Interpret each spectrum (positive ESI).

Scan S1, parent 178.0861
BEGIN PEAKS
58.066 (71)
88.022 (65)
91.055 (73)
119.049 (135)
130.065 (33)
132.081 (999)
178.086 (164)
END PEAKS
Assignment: Ion C10H12NO2+, likely [M+H]+ of C10H11NO2; structure open. Estimated probability 0.85. Elutes at 5.9 min.
Chance of each structure for C10H11NO2 [M+H]+: 1,2,3,4-Tetrahydroisoquinoline-3-carboxylic acid, O=C(O)C1Cc2ccccc2CN1 0.36 | [(3S)-1,2,3,4-tetrahydroisoquinolin-3-yl] formate, O=COC1Cc2ccccc2CN1 0.03 | none of these 0.61
Peak formulas, by exact mass: 58.066 = C3H8N+ | 91.055 = C7H7+ loss of C3H5NO2 | 119.049 = C8H7O+ loss of C2H5NO | 132.081 = C9H10N+ loss of CH2O2 | 178.086 = C10H12NO2+ (precursor)

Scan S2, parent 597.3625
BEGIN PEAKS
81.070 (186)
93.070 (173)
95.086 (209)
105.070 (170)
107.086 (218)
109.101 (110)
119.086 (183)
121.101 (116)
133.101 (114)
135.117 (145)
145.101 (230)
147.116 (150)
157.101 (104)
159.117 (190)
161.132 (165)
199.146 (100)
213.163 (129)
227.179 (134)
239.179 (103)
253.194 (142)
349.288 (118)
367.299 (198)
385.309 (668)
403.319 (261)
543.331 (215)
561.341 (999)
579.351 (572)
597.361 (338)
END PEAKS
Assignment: The ion is C32H53O10+. Likely class: Steroids and steroid derivatives. Estimated probability 0.94. Elutes at 6.2 min.
Peak formulas, by exact mass: 81.070 = C6H9+ | 93.070 = C7H9+ | 95.086 = C7H11+ | 105.070 = C8H9+ | 107.086 = C8H11+ | 109.101 = C8H13+ | 119.086 = C9H11+ | 121.101 = C9H13+ | 133.101 = C10H13+ | 135.117 = C10H15+ | 145.101 = C11H13+ | 147.116 = C11H15+ | 157.101 = C12H13+ | 159.117 = C12H15+ | 161.132 = C12H17+ | 213.163 = C16H21+ | 227.179 = C17H23+ | 239.179 = C18H23+ | 561.341 = C32H49O8+ loss of 2 H2O | 597.361 = C32H53O10+ (precursor)

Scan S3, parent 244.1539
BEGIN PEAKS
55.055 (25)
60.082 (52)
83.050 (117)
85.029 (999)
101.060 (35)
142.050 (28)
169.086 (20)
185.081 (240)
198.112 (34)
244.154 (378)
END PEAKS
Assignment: The ion is C12H22NO4+. Estimated probability 1.00. Elutes at 4.9 min.
Peak formulas, by exact mass: 60.082 = C3H10N+ | 83.050 = C5H7O+ | 85.029 = C4H5O2+ | 185.081 = C9H13O4+ loss of C3H9N | 244.154 = C12H22NO4+ (precursor)

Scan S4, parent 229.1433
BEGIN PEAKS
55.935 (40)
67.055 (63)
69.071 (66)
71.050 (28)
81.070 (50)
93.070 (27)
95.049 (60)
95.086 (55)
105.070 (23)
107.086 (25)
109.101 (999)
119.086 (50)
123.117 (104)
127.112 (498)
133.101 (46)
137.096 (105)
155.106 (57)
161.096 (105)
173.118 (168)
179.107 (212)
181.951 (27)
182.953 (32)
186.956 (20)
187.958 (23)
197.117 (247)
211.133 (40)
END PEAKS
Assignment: Ion C12H21O4+, likely [M+H]+ of C12H20O4; structure open. Estimated probability 0.99. Elutes at 6.6 min.
Peak formulas, by exact mass: 67.055 = C5H7+ | 69.071 = C5H9+ | 81.070 = C6H9+ | 95.049 = C6H7O+ | 95.086 = C7H11+ | 109.101 = C8H13+ | 119.086 = C9H11+ | 123.117 = C9H15+ | 127.112 = C8H15O+ | 133.101 = C10H13+ loss of C2H8O4 | 137.096 = C9H13O+ loss of C3H8O3 | 155.106 = C9H15O2+ loss of C3H6O2 | 161.096 = C11H13O+ loss of CH8O3 | 173.118 = C9H17O3+ loss of C3H4O | 179.107 = C11H15O2+ loss of CH6O2 | 197.117 = C11H17O3+ loss of CH4O

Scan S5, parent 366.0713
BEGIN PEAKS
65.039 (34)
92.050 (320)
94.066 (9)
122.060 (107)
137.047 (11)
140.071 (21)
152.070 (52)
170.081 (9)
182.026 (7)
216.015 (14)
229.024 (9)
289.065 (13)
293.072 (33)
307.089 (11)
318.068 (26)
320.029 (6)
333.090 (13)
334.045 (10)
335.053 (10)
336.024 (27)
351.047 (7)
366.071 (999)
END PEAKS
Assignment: The ion is C16H14F2N3O3S+. Likely class: Benzimidazoles. Estimated probability 1.00. Elutes at 6.2 min.
Chance of each structure: Pantoprazole, COc1ccnc(CS(=O)c2nc3cc(OC(F)F)ccc3[nH]2)c1OC as [M+H-H2O]+ 0.30 | COc1ccnc(CSc2nc3cc4c(cc3[nH]2)OC4(F)F)c1OC as [M+H]+ (in silico) 0.04 | none of these 0.66
Peak formulas, by exact mass: 122.060 = C7H8NO+ | 140.071 = C7H10NO2+ | 152.070 = C8H10NO2+ | 366.071 = C16H14F2N3O3S+ (precursor)

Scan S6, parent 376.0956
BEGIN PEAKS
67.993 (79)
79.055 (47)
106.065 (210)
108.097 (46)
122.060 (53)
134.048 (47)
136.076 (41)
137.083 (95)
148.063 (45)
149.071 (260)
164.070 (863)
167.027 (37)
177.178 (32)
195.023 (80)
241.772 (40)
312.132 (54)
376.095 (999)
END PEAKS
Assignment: Ion C17H18N3O5S+, likely [M+H]+ of C17H17N3O5S; structure open. Likely class: Benzimidazoles. Estimated probability 0.97. Elutes at 6.3 min.
Chance of each structure for C17H17N3O5S [M+H]+: COc1ccc2nc(S(=O)Cc3ncc(C(=O)O)c(OC)c3C)[nH]c2c1 0.08 | COc1ccc2nc(S(=O)(=O)Cc3ncc(C)c(OC)c3C=O)[nH]c2c1 (in silico) 0.05 | none of these 0.87
Peak formulas, by exact mass: 79.055 = C6H7+ | 106.065 = C7H8N+ | 122.060 = C7H8NO+ | 136.076 = C8H10NO+ | 137.083 = C8H11NO+• | 149.071 = C8H9N2O+ | 164.070 = C9H10NO2+ | 167.027 = C7H7N2OS+ | 376.095 = C17H18N3O5S+ (precursor)

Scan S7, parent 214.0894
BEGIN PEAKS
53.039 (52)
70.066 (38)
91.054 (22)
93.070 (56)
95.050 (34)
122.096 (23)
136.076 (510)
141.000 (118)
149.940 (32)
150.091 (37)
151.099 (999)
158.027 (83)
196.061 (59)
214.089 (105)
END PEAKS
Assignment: Ion C10H16NO2S+, likely [M+H]+ of C10H15NO2S; structure open. Likely class: Pyridines and derivatives. Estimated probability 0.94. Elutes at 4.8 min.
Chance of each structure for C10H15NO2S [M+H]+: 4-methoxy-3,5-dimethyl-2-(methylsulfinylmethyl)pyridine, COc1c(C)cnc(CS(C)=O)c1C 0.45 | none of these 0.55
Peak formulas, by exact mass: 53.039 = C4H5+ | 93.070 = C7H9+ | 136.076 = C8H10NO+ loss of C2H6OS | 141.000 = C6H5O2S+ loss of C4H11N | 151.099 = C9H13NO+• | 158.027 = C6H8NO2S+ loss of C4H8 | 214.089 = C10H16NO2S+ (precursor)

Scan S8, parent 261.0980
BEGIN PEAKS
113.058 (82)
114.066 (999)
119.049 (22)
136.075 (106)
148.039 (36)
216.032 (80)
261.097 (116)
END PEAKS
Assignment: Ion C12H13N4O3+, likely [M+H]+ of C12H12N4O3; structure open. Estimated probability 0.78. Elutes at 2.2 min.
Chance of each structure for C12H12N4O3 [M+H]+: CN1C(N)=NC(=O)C1C1(O)C(=O)Nc2ccccc21 0.36 | none of these 0.64
Peak formulas, by exact mass: 114.066 = C4H8N3O+ | 136.075 = C8H10NO+ | 261.097 = C12H13N4O3+ (precursor)

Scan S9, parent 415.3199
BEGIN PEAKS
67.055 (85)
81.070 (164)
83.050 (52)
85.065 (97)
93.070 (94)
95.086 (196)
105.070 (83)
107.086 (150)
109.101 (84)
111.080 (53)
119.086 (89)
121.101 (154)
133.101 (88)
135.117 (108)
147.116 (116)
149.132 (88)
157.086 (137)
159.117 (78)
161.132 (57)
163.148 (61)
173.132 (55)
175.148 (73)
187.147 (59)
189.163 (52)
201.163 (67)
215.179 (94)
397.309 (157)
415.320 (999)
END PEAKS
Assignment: The ion is C27H43O3+. Estimated probability 1.00. Elutes at 7.1 min.
Peak formulas, by exact mass: 67.055 = C5H7+ | 81.070 = C6H9+ | 83.050 = C5H7O+ | 85.065 = C5H9O+ | 93.070 = C7H9+ | 95.086 = C7H11+ | 105.070 = C8H9+ | 107.086 = C8H11+ | 109.101 = C8H13+ | 111.080 = C7H11O+ | 119.086 = C9H11+ | 121.101 = C9H13+ | 133.101 = C10H13+ | 135.117 = C10H15+ | 147.116 = C11H15+ | 149.132 = C11H17+ | 157.086 = C8H13O3+ | 159.117 = C12H15+ | 161.132 = C12H17+ | 163.148 = C12H19+ | 173.132 = C13H17+ | 175.148 = C13H19+ | 189.163 = C14H21+ | 201.163 = C15H21+ | 215.179 = C16H23+ | 415.320 = C27H43O3+ (precursor)

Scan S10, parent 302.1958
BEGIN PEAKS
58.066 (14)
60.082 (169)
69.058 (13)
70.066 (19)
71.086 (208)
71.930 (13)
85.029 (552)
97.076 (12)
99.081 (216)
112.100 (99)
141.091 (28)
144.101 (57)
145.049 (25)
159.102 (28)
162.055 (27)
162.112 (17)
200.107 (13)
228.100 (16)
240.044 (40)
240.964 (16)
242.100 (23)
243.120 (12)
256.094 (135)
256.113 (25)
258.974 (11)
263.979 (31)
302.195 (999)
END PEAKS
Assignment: Lipid: CAR 8:1;O (C15H27NO5, [M+H]+). Elutes at 5.3 min.
Peak formulas, by exact mass: 60.082 = C3H10N+ | 71.086 = C5H11+ | 85.029 = C4H5O2+ | 99.081 = C6H11O+ | 141.091 = C8H13O2+ | 144.101 = C7H14NO2+ | 145.049 = C6H9O4+ | 159.102 = C8H15O3+ | 162.055 = C9H8NO2+ | 302.195 = C15H28NO5+ (precursor)

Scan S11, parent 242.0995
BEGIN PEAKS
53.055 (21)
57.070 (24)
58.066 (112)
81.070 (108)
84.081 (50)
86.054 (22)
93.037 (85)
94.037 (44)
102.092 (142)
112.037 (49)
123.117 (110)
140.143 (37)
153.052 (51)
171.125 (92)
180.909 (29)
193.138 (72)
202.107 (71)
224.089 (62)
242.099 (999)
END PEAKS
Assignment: Ion C9H17NNaO5+, likely [M+Na]+ of C9H17NO5; structure open. Estimated probability 0.98. Elutes at 4.8 min.
Chance of each structure for C9H17NO5 [M+Na]+: pantothenic acid, CC(C)(CO)C(O)C(=O)NCCC(=O)O 0.27 | CC(C=O)(CO)C(O)C(=O)NCCCO 0.04 | [(3S)-3,4-dihydroxyoxan-2-yl]methyl N,N-dimethylcarbamate, CN(C)C(=O)OCC1OCCC(O)C1O 0.03 | none of these 0.66
Peak formulas, by exact mass: 57.070 = C4H9+ | 58.066 = C3H8N+ | 81.070 = C6H9+ | 84.081 = C5H10N+ | 102.092 = C5H12NO+ | 112.037 = C3H7NNaO2+ | 153.052 = C6H10NaO3+ loss of C3H7NO2 | 202.107 = C9H16NO4+ loss of HNaO | 224.089 = C9H15NNaO4+ loss of H2O | 242.099 = C9H17NNaO5+ (precursor)

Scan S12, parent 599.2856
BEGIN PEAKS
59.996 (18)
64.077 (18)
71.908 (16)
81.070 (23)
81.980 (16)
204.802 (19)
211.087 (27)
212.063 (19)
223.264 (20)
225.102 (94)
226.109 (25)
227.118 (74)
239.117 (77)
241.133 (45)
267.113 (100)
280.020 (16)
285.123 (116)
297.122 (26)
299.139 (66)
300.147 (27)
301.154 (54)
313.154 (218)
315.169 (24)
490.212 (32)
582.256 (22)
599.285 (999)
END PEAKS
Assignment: Ion C34H39N4O6+, likely [M+H]+ of C34H38N4O6; structure open. Likely class: Tetrapyrroles and derivatives. Estimated probability 0.94. Elutes at 6.5 min.
Peak formulas, by exact mass: 81.070 = C6H9+ | 211.087 = C13H11N2O+ | 227.118 = C14H15N2O+ | 239.117 = C15H15N2O+ | 241.133 = C15H17N2O+ | 267.113 = C16H15N2O2+ | 297.122 = C14H19NO6+• | 299.139 = C17H19N2O3+ | 300.147 = C17H20N2O3+• | 301.154 = C17H21N2O3+ | 313.154 = C18H21N2O3+ | 490.212 = C31H28N3O3+ | 599.285 = C34H39N4O6+ (precursor)

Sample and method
Organism: Homo sapiens
Study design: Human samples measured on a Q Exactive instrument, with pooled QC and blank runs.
Run details: method: Q Exactive
Dataset: data grenoble-08-06-2020-blabla
Repository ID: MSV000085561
